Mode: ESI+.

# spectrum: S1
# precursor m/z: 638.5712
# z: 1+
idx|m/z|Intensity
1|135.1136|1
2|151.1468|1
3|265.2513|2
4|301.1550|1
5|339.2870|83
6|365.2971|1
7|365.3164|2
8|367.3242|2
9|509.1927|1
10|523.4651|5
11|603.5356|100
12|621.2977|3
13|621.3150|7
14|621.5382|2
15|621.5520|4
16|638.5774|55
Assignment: Lipid: DG 18:1_18:1 (C39H72O5, [M+NH4]+). Double-bond positions are not determined. tR 746 s.
Peak formulas, by exact mass: 638.5774: precursor; 603.5356: C39H71O4+ (H2O + NH3 lost); 339.2870: C21H39O3+

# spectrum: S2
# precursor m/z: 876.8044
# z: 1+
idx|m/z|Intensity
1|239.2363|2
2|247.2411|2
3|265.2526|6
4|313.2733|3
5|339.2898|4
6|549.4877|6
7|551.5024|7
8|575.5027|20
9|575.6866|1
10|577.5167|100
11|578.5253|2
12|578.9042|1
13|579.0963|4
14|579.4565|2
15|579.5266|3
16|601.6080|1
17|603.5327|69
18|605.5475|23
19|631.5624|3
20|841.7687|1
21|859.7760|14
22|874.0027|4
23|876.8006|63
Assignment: triacylglycerol; TG 52:2; C55H102O6; [M+NH4]+. Sum composition; the individual chains are not resolved. tR 636 s.
Peak formulas, by exact mass: 876.8006: precursor; 859.7760: C55H103O6+ (NH3 lost); 605.5475: C39H73O4+; 603.5327: C39H71O4+; 577.5167: C37H69O4+; 575.5027: C37H67O4+; 551.5024: C35H67O4+; 549.4877: C35H65O4+; 265.2526: C18H33O+

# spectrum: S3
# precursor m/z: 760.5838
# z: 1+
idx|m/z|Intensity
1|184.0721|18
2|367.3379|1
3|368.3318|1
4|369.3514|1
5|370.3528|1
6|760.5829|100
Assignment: phosphatidylcholine; PC 34:1; C42H82NO8P; [M+H]+. tR 700 s.
Peak formulas, by exact mass: 760.5829: precursor; 369.3514: C27H45+; 184.0721: C5H15NO4P+

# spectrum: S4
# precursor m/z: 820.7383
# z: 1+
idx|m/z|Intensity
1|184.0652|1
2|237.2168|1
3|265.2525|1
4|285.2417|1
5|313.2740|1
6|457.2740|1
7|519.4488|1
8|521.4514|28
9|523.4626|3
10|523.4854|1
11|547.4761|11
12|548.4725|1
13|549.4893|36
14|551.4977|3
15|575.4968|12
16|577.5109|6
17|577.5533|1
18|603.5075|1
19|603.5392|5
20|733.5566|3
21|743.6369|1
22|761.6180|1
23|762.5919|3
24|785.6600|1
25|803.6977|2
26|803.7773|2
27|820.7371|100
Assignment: Lipid: TG 48:2 (C51H94O6, [M+NH4]+). Sum composition; the individual chains are not resolved. tR 684 s.
Peak formulas, by exact mass: 820.7371: precursor; 549.4893: C35H65O4+

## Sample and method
Organism: Homo sapiens
Study design: Lipidomics of HuH-7_Lok liver cell lines with stable overexpression or shRNA knockdown of NAFLD-associated genes such as PNPLA3, GCKR, PPP1R3B and TM6SF2. All cells were loaded with oleate-BSA before collection. The design compares modified lines with vector or non-targeting controls.
Medium: delipidated serum DMEM
Dose: 200 µM oleate for 24 h
Treatment: BSA-oleate
Genotype: TM6SF2 knockdown (shRNA)
Strain: HuH-7_Lok
Material: HuH-7_Lok liver cell line cells
Dataset: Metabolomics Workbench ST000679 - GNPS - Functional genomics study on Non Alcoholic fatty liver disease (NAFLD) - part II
